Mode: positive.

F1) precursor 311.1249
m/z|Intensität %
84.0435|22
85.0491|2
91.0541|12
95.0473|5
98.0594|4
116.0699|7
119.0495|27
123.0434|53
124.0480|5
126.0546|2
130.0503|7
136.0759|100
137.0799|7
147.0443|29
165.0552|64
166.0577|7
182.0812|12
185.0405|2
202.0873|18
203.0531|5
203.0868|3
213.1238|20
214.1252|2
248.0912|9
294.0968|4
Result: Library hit: Glutamyltyrosine; C14H18N2O6; [M+H]+; NC(CCC(=O)NC(Cc1ccc(O)cc1)C(=O)O)C(=O)O. Belongs to Organic acids and derivatives > Carboxylic acids and derivatives. tR 123 s.
Assigned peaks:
294.0968 C14H16NO6+ (NH3 lost)
248.0912 C13H14NO4+ (CH5NO2 lost)
182.0812 C9H12NO3+ (C5H7NO3 lost)
165.0552 C9H9O3+ (C5H10N2O3 lost)
147.0443 C9H7O2+ (C5H12N2O4 lost)
136.0759 C8H10NO+ tyrosine immonium
130.0503 C5H8NO3+ (C9H11NO3 lost)
123.0434 C7H7O2+ (C7H12N2O4 lost)
119.0495 C8H7O+ (C6H12N2O5 lost)
91.0541 C7H7+ benzyl/tropylium
84.0435 C4H6NO+

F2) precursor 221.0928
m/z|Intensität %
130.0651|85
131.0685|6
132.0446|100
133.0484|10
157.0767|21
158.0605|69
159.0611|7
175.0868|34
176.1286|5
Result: Likely formula C11H12N2O3 ([M+H]+, ion C11H13N2O3+). Likely class: Indoles and derivatives. tR 124 s.
Structure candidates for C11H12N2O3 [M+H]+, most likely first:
0.22 Oxindolylalanine, NC(CC1C(=O)Nc2ccccc21)C(=O)O
0.05 2-amino-3-(3-hydroxyindol-3-yl)propanoic acid, NC(CC1(O)C=Nc2ccccc21)C(=O)O
0.04 2-(3-amino-2-oxo-3,4-dihydro-1H-quinolin-4-yl)acetic acid, NC1C(=O)Nc2ccccc2C1CC(=O)O
0.03 NC1CC2(O)C(O)c3ccccc3N2C1=O (in silico)
0.66 other
Assigned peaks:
175.0868 C10H11N2O+ (CH2O2 lost)
158.0605 C10H8NO+ (CH5NO2 lost)
157.0767 C10H9N2+ (CH2O2 + H2O lost)
132.0446 C8H6NO+ (C3H7NO2 lost)
130.0651 C9H8N+ (C2H5NO3 lost)

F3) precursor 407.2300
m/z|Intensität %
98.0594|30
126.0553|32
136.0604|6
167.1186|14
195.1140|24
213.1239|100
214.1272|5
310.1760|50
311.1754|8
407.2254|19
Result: Likely formula C20H30N4O5 ([M+H]+, ion C20H31N4O5+). tR 141 s.
Structure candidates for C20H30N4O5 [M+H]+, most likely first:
0.22 O=C(O)C1CCCN1C(=O)C1CCCN1C(=O)C1CCCN1C(=O)C1CCCN1 (in silico)
0.04 O=C(OC(=O)C1CCCN1C(=O)C1CCCN1)C1CCCN1C(=O)C1CCCN1
0.74 other
Assigned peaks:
407.2254 C20H31N4O5+ precursor
311.1754 C19H23N2O2+ (CH8N2O3 lost)
310.1760 C15H24N3O4+ (C5H7NO lost)
213.1239 C10H17N2O3+ (C10H14N2O2 lost)
167.1186 C9H15N2O+
136.0604 C4H10NO4+
126.0553 C6H8NO2+
98.0594 C5H8NO+

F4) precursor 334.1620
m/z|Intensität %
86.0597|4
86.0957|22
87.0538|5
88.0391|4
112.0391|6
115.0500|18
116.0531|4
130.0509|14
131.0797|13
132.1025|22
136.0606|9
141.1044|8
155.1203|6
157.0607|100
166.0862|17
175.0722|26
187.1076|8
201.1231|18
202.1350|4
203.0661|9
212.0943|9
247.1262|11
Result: Likely formula C13H23N3O7 ([M+H]+, ion C13H24N3O7+). tR 143 s.
Structure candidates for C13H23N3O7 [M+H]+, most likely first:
0.08 Ser-Asp-Leu, CC(C)CC(NC(=O)C(CC(=O)O)NC(=O)C(N)CO)C(=O)O
0.05 Ser-Asp-Ile, CCC(C)C(NC(=O)C(CC(=O)O)NC(=O)C(N)CO)C(=O)O
0.87 other
Assigned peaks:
203.0661 C7H11N2O5+ (C6H13NO2 lost)
201.1231 C9H17N2O3+ (C4H7NO4 lost)
187.1076 C8H15N2O3+ (C5H9NO4 lost)
175.0722 C6H11N2O4+ (C7H13NO3 lost)
166.0862 C9H12NO2+ (C4H12N2O5 lost)
157.0607 C6H9N2O3+ (C7H15NO4 lost)
136.0606 C4H10NO4+ (C9H14N2O3 lost)
132.1025 C6H14NO2+
115.0500 C4H7N2O2+
112.0391 C5H6NO2+
86.0957 C5H12N+
86.0597 C4H8NO+

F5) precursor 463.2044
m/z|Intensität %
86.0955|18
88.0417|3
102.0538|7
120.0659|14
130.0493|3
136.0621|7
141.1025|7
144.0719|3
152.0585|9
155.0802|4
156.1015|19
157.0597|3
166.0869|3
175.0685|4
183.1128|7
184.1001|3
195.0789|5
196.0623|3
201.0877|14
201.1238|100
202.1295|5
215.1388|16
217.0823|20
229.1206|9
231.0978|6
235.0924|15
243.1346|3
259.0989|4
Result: Likely formula C18H30N4O10 ([M+H]+, ion C18H31N4O10+). Likely class: Polypeptides. tR 158 s.
Structure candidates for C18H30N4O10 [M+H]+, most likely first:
0.07 Asp-Leu-Thr-Asp, CC(C)CC(NC(=O)C(N)CC(=O)O)C(=O)NC(C(=O)NC(CC(=O)O)C(=O)O)C(C)O
0.03 CC(C)CC(NC(=O)C(N)CC(=O)O)C(=O)NC(CC(=O)O)C(=O)NC(C(=O)O)C(C)O (in silico)
0.03 CCC(C)C(NC(=O)C(N)CC(=O)O)C(=O)NC(CC(=O)O)C(=O)NC(C(=O)O)C(C)O (in silico)
0.87 other
Assigned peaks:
235.0924 C8H15N2O6+
231.0978 C9H15N2O5+
217.0823 C8H13N2O5+
215.1388 C10H19N2O3+
201.1238 C9H17N2O3+
201.0877 C8H13N2O4+
183.1128 C9H15N2O2+
156.1015 C8H14NO2+
141.1025 C7H13N2O+
120.0659 C4H10NO3+
86.0955 C5H12N+

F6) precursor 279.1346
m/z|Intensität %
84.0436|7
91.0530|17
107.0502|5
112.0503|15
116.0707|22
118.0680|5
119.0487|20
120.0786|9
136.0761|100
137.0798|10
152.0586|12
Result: [M+H]+ of C14H18N2O4: tyrosyl-proline, NC(Cc1ccc(O)cc1)C(=O)N1CCCC1C(=O)O, or an isomer much like it. Likely class: Carboxylic acids and derivatives. tR 167 s.
Structure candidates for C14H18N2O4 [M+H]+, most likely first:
0.93 tyrosyl-proline, NC(Cc1ccc(O)cc1)C(=O)N1CCCC1C(=O)O
0.07 other
Assigned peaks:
152.0586 C7H8N2O2+•
136.0761 C8H10NO+ (C6H9NO3 lost)
119.0487 C8H7O+ (C6H12N2O3 lost)
116.0707 C5H10NO2+ (C9H9NO2 lost)
84.0436 C4H6NO+ (C10H13NO3 lost)

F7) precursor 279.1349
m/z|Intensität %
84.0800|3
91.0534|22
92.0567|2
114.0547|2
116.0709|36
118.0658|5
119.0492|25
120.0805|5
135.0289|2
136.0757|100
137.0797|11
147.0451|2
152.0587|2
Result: Level 3: C14H18N2O4 | [M+H]+ | tyrosyl-proline or isomer | NC(Cc1ccc(O)cc1)C(=O)N1CCCC1C(=O)O. Class: Organic acids and derivatives > Carboxylic acids and derivatives. tR 169 s.
Assigned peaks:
136.0757 C8H10NO+ (C6H9NO3 lost)
120.0805 C8H10N+ (C6H9NO4 lost)
119.0492 C8H7O+ (C6H12N2O3 lost)
116.0709 C5H10NO2+ (C9H9NO2 lost)
114.0547 C5H8NO2+ (C9H11NO2 lost)
91.0534 C7H7+ (C7H12N2O4 lost)
84.0800 C5H10N+ (C9H9NO4 lost)

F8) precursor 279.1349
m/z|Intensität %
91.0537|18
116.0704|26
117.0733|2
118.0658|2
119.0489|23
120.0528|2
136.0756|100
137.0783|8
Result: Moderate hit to tyrosyl-proline, NC(Cc1ccc(O)cc1)C(=O)N1CCCC1C(=O)O; C14H18N2O4 as [M+H]+. The formula is firmer than the structure. (Organic acids and derivatives / Carboxylic acids and derivatives). tR 171 s.
Assigned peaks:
136.0756 C8H10NO+ (C6H9NO3 lost)
119.0489 C8H7O+ (C6H12N2O3 lost)
118.0658 C8H8N+ (C6H11NO4 lost)
116.0704 C5H10NO2+ (C9H9NO2 lost)
91.0537 C7H7+ (C7H12N2O4 lost)

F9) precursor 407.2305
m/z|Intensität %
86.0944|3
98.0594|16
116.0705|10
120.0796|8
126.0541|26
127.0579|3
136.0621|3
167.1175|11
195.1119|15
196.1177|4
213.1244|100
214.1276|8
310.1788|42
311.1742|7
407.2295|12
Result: Likely formula C20H30N4O5 ([M+H]+, ion C20H31N4O5+). tR 174 s.
Structure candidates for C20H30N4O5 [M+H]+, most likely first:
0.22 O=C(O)C1CCCN1C(=O)C1CCCN1C(=O)C1CCCN1C(=O)C1CCCN1 (in silico)
0.04 O=C(OC(=O)C1CCCN1C(=O)C1CCCN1)C1CCCN1C(=O)C1CCCN1
0.74 other
Assigned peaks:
407.2295 C20H31N4O5+ precursor
311.1742 C19H23N2O2+ (CH8N2O3 lost)
213.1244 C10H17N2O3+ (C10H14N2O2 lost)
195.1119 C10H15N2O2+
167.1175 C9H15N2O+
126.0541 C6H8NO2+
116.0705 C5H10NO2+
98.0594 C5H8NO+

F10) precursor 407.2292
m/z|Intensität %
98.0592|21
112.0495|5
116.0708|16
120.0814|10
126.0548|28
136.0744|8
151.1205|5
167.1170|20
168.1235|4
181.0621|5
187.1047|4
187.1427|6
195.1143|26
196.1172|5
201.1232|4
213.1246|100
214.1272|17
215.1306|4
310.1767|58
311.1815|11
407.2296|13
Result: Likely formula C20H30N4O5 ([M+H]+, ion C20H31N4O5+). tR 176 s.
Structure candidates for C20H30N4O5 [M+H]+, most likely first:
0.22 O=C(O)C1CCCN1C(=O)C1CCCN1C(=O)C1CCCN1C(=O)C1CCCN1 (in silico)
0.04 O=C(OC(=O)C1CCCN1C(=O)C1CCCN1)C1CCCN1C(=O)C1CCCN1
0.74 other
Assigned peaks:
407.2296 C20H31N4O5+ precursor
310.1767 C15H24N3O4+ (C5H7NO lost)
213.1246 C13H15N3+•
201.1232 C9H17N2O3+
167.1170 C9H15N2O+
126.0548 C6H8NO2+
120.0814 C8H10N+
116.0708 C5H10NO2+
112.0495 C4H6N3O+
98.0592 C5H8NO+

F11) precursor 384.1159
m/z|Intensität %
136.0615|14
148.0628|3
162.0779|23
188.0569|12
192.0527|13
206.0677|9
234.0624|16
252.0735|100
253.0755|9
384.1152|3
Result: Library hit: S-N6-succinyladenosine; C14H17N5O8; [M+H]+; O=C(O)CC(Nc1ncnc2c1ncn2C1OC(CO)C(O)C1O)C(=O)O. No standard was run, so an isomer is possible. Compound class: Nucleosides, nucleotides, and analogues > Purine nucleosides. tR 181 s.
Assigned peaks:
384.1152 C14H18N5O8+ precursor
234.0624 C9H8N5O3+ (C5H10O5 lost)
206.0677 C8H8N5O2+ (C6H10O6 lost)
192.0527 C9H8N2O3+•
188.0569 C8H6N5O+ (C6H12O7 lost)
162.0779 C7H8N5+
136.0615 C5H6N5+ protonated adenine

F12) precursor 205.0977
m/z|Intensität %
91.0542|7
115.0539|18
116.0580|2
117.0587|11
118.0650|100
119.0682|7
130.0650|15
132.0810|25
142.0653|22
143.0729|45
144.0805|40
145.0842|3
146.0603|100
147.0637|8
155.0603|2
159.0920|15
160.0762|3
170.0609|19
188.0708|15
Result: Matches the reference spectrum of Tryptophan. Formula C11H12N2O2, ion [M+H]+, structure NC(Cc1c[nH]c2ccccc12)C(=O)O. (Indoles and derivatives). tR 186 s.
Assigned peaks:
188.0708 C11H10NO2+ (NH3 lost)
170.0609 C11H8NO+ (H2O + NH3 lost)
159.0920 C10H11N2+ tryptophan immonium
146.0603 C9H8NO+ (C2H5NO lost)
144.0805 C10H10N+ (CH3NO2 lost)
143.0729 C10H9N+•
142.0653 C10H8N+ (CH5NO2 lost)
132.0810 C9H10N+ (C2H3NO2 lost)
130.0650 C9H8N+ indolylmethyl (quinolinium)
118.0650 C8H8N+ (C3H5NO2 lost)
115.0539 C9H7+ (C2H6N2O2 lost)
91.0542 C7H7+ (C4H6N2O2 lost)

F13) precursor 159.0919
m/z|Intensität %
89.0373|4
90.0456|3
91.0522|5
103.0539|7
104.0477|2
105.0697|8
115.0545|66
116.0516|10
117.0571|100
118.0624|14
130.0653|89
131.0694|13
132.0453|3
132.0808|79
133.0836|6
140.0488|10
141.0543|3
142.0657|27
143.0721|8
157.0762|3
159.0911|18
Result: Likely formula C10H10N2 ([M+H]+, ion C10H11N2+). Likely class: Indoles and derivatives. tR 188 s.
Structure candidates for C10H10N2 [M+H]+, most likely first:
0.39 1,2,3,4-tetrahydropyrrolo[2,3-b]indole, c1ccc2c3c([nH]c2c1)NCC3
0.10 3-(aziridin-2-yl)-1H-indole, c1ccc2c(C3CN3)c[nH]c2c1
0.06 2-(1H-indol-3-yl)ethanimine, N=CCc1c[nH]c2ccccc12
0.45 other
Assigned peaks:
159.0911 C10H11N2+ precursor
142.0657 C10H8N+ (NH3 lost)
132.0808 C9H10N+ (HCN lost)
130.0653 C9H8N+ (CH3N lost)
117.0571 C8H7N+•
115.0545 C9H7+ (CH4N2 lost)
105.0697 C8H9+ (C2H2N2 lost)
103.0539 C8H7+ (C2H4N2 lost)

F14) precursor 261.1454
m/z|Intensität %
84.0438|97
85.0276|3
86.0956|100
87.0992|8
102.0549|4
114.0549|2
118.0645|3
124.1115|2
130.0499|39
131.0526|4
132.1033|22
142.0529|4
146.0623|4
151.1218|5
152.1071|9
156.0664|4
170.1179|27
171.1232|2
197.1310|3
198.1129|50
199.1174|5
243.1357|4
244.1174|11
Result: Tentative: gamma-Glutamylleucine (C11H20N2O5, [M+H]+), O=C(O)C(N)CCC(O)=NC(CC(C)C)C(=O)O, or a close isomer. Belongs to Organic acids and derivatives > Carboxylic acids and derivatives. tR 189 s.
Assigned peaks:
244.1174 C11H18NO5+ (NH3 lost)
198.1129 C10H16NO3+ (CH5NO2 lost)
170.1179 C9H16NO2+ (C2H5NO3 lost)
152.1071 C9H14NO+ (C2H7NO4 lost)
130.0499 C5H8NO3+ (C6H13NO2 lost)
102.0549 C4H8NO2+ (C7H13NO3 lost)
86.0956 C5H12N+ (C6H9NO5 lost)
84.0438 C4H6NO+ (C7H15NO4 lost)

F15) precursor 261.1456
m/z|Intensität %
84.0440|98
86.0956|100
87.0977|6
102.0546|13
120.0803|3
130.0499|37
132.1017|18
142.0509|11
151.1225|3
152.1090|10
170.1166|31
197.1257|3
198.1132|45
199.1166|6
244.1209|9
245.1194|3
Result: C11H20N2O5, seen as [M+H]+. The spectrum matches gamma-Glutamylleucine, C(=O)(O)C(N)CCC(O)=NC(CC(C)C)C(=O)O (MSI level 2). No standard was run, so an isomer is possible. Class: Organic acids and derivatives / Carboxylic acids and derivatives. tR 190 s.
Assigned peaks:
198.1132 C10H16NO3+ (CH5NO2 lost)
170.1166 C9H16NO2+ (C2H5NO3 lost)
132.1017 C6H14NO2+ (C5H7NO3 lost)
130.0499 C5H8NO3+ (C6H13NO2 lost)
86.0956 C5H12N+ (C6H9NO5 lost)
84.0440 C4H6NO+ (C7H15NO4 lost)

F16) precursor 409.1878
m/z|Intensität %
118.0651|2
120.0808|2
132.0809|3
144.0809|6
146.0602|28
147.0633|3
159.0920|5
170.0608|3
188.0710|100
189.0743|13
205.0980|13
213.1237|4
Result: Composition C22H25N4O4+; not identified further. Likely class: Indoles and derivatives. tR 191 s.
Structure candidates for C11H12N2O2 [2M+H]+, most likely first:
0.30 Tryptophan, NC(Cc1c[nH]c2ccccc12)C(=O)O
0.70 other
Assigned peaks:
205.0980 C11H13N2O2+
188.0710 C11H10NO2+
159.0920 C10H11N2+
146.0602 C9H8NO+
144.0809 C10H10N+

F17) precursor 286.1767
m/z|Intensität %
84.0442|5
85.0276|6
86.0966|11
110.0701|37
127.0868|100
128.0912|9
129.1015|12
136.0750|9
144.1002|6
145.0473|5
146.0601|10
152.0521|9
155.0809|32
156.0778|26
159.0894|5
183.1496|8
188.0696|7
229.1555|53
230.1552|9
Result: Likely formula C13H23N3O4 ([M+H]+, ion C13H24N3O4+). Likely class: Polypeptides. tR 196 s.
Structure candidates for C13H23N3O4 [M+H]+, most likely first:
0.15 Gly-Pro-Ile, CCC(C)C(NC(=O)C1CCCN1C(=O)CN)C(=O)O
0.13 Gly-Pro-Leu, CC(C)CC(NC(=O)C1CCCN1C(=O)CN)C(=O)O
0.72 other
Assigned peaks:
229.1555 C11H21N2O3+ (C2H3NO lost)
183.1496 C10H19N2O+ (C3H5NO3 lost)
155.0809 C7H11N2O2+ (C6H13NO2 lost)
146.0601 C9H8NO+ (C4H16N2O3 lost)
136.0750 C8H10NO+ (C5H14N2O3 lost)
129.1015 C6H13N2O+ (C7H11NO3 lost)
127.0868 C6H11N2O+ (C7H13NO3 lost)
86.0966 C5H12N+
85.0276 C4H5O2+
84.0442 C4H6NO+

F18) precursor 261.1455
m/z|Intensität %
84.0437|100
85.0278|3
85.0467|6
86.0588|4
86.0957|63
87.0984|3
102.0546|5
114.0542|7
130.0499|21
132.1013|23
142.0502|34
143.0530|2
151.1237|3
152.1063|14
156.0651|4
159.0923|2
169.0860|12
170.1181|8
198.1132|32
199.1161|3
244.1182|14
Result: [M+H]+ of C11H20N2O5: gamma-Glutamylleucine, CC(C)CC(NC(=O)CCC(N)C(=O)O)C(=O)O, or an isomer much like it. Likely class: Carboxylic acids and derivatives. tR 200 s.
Structure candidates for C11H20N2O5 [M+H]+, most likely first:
0.48 gamma-Glutamylleucine, CC(C)CC(NC(=O)CCC(N)C(=O)O)C(=O)O
0.05 gamma-Glu-Ile, CCC(C)C(NC(=O)CCC(N)C(=O)O)C(=O)O
0.04 CC(C)CC(NC(CCC(N)=O)C(=O)O)C(=O)O
0.03 Glu-Leu, CC(C)CC(NC(=O)C(N)CCC(=O)O)C(=O)O
0.40 other
Assigned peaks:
244.1182 C11H18NO5+ (NH3 lost)
198.1132 C10H16NO3+ (CH5NO2 lost)
170.1181 C9H16NO2+ (C2H5NO3 lost)
169.0860 C9H13O3+ (C2H8N2O2 lost)
152.1063 C9H14NO+ (C2H7NO4 lost)
142.0502 C6H8NO3+ (C5H13NO2 lost)
132.1013 C6H14NO2+ (C5H7NO3 lost)
130.0499 C5H8NO3+ (C6H13NO2 lost)
114.0542 C5H8NO2+ (C6H13NO3 lost)
102.0546 C4H8NO2+ (C7H13NO3 lost)
86.0957 C5H12N+ (C6H9NO5 lost)
84.0437 C4H6NO+ (C7H15NO4 lost)

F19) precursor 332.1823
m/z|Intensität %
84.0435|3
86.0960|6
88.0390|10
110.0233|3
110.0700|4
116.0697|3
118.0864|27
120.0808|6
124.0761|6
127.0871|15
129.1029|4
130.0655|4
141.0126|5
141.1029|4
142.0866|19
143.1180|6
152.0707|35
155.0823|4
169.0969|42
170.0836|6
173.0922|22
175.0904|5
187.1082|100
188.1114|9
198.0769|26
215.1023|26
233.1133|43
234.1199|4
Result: Likely formula C14H25N3O6 ([M+H]+, ion C14H26N3O6+). tR 202 s.
Structure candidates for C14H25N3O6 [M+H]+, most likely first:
0.11 Asp-Val-Val, CC(C)C(NC(=O)C(NC(=O)C(N)CC(=O)O)C(C)C)C(=O)O
0.89 other
Assigned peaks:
233.1133 C9H17N2O5+ (C5H9NO lost)
215.1023 C9H15N2O4+ (C5H11NO2 lost)
198.0769 C9H12NO4+ (C5H14N2O2 lost)
187.1082 C8H15N2O3+ (C6H11NO3 lost)
173.0922 C7H13N2O3+ (C7H13NO3 lost)
169.0969 C8H13N2O2+ (C6H13NO4 lost)
152.0707 C8H10NO2+ (C6H16N2O4 lost)
143.1180 C7H15N2O+ (C7H11NO5 lost)
142.0866 C7H12NO2+ (C7H14N2O4 lost)
141.1029 C7H13N2O+ (C7H13NO5 lost)
130.0655 C9H8N+
129.1029 C6H13N2O+
127.0871 C6H11N2O+
124.0761 C7H10NO+
120.0808 C8H10N+
118.0864 C5H12NO2+
88.0390 C3H6NO2+
86.0960 C5H12N+

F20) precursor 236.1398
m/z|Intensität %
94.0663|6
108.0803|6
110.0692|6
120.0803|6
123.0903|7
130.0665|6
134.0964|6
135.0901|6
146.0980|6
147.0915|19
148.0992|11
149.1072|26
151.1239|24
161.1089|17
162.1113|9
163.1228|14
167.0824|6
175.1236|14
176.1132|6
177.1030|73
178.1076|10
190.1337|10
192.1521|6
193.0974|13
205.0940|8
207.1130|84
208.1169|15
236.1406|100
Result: Composition C12H18N3O2+; not identified further. tR 209 s.
Assigned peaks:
236.1406 C12H18N3O2+ precursor
207.1130 C11H15N2O2+ (CH3N lost)
193.0974 C10H13N2O2+ (C2H5N lost)
190.1337 C11H16N3+ (CH2O2 lost)
177.1030 C10H13N2O+ (C2H5NO lost)
175.1236 C11H15N2+ (CH3NO2 lost)
163.1228 C10H15N2+ (C2H3NO2 lost)
149.1072 C9H13N2+ (C3H5NO2 lost)
148.0992 C9H12N2+•
147.0915 C9H11N2+ (C3H7NO2 lost)
134.0964 C9H12N+ (C3H6N2O2 lost)
120.0803 C8H10N+ (C4H8N2O2 lost)
108.0803 C7H10N+ (C5H8N2O2 lost)

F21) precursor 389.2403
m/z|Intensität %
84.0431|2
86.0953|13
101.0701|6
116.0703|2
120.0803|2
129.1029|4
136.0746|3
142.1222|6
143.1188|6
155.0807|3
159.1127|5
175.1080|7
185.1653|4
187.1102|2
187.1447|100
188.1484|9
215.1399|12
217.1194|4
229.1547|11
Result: Likely formula C17H32N4O6 ([M+H]+, ion C17H33N4O6+). tR 212 s.
Assigned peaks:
229.1547 C11H21N2O3+ (C6H12N2O3 lost)
215.1399 C10H19N2O3+ (C7H14N2O3 lost)
187.1447 C9H19N2O2+
185.1653 C10H21N2O+
175.1080 C7H15N2O3+
159.1127 C7H15N2O2+
142.1222 C8H16NO+
101.0701 C4H9N2O+

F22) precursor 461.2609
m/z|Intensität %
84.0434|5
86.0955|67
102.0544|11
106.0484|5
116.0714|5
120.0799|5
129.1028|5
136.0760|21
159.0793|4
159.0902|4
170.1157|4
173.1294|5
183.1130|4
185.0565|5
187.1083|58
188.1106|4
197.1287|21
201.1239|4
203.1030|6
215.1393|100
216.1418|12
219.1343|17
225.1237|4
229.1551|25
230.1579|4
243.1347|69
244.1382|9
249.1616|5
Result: Composition C20H37N4O8+; not identified further. Likely class: Polypeptides. tR 218 s.
Assigned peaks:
243.1347 C11H19N2O4+
229.1551 C11H21N2O3+
225.1237 C11H17N2O3+
219.1343 C9H19N2O4+
215.1393 C10H19N2O3+
203.1030 C8H15N2O4+
201.1239 C9H17N2O3+
197.1287 C10H17N2O2+
187.1083 C8H15N2O3+
185.0565 C7H9N2O4+
183.1130 C9H15N2O2+
136.0760 C8H10NO+
129.1028 C6H13N2O+
120.0799 C8H10N+
116.0714 C5H10NO2+
102.0544 C4H8NO2+
86.0955 C5H12N+
84.0434 C4H6NO+

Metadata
Species: Kyphosus hawaiiensis
Acquired on: maXis
Study design: Untargeted metabolomics of gut sections from Kyphosus fish fed monodiets of seaweeds (Sargassum, Gracilaria or a mixture) in captivity, compared with wild-caught fish. The design compares diets and gut sections.
Preparation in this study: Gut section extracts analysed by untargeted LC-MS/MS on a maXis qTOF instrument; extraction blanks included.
Material: gut (foregut or midgut)
Setting: farmed
Treatment: Gracilaria diet
Project: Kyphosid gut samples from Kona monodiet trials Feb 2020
Tags: fish, seaweed, digestion, metabolomics
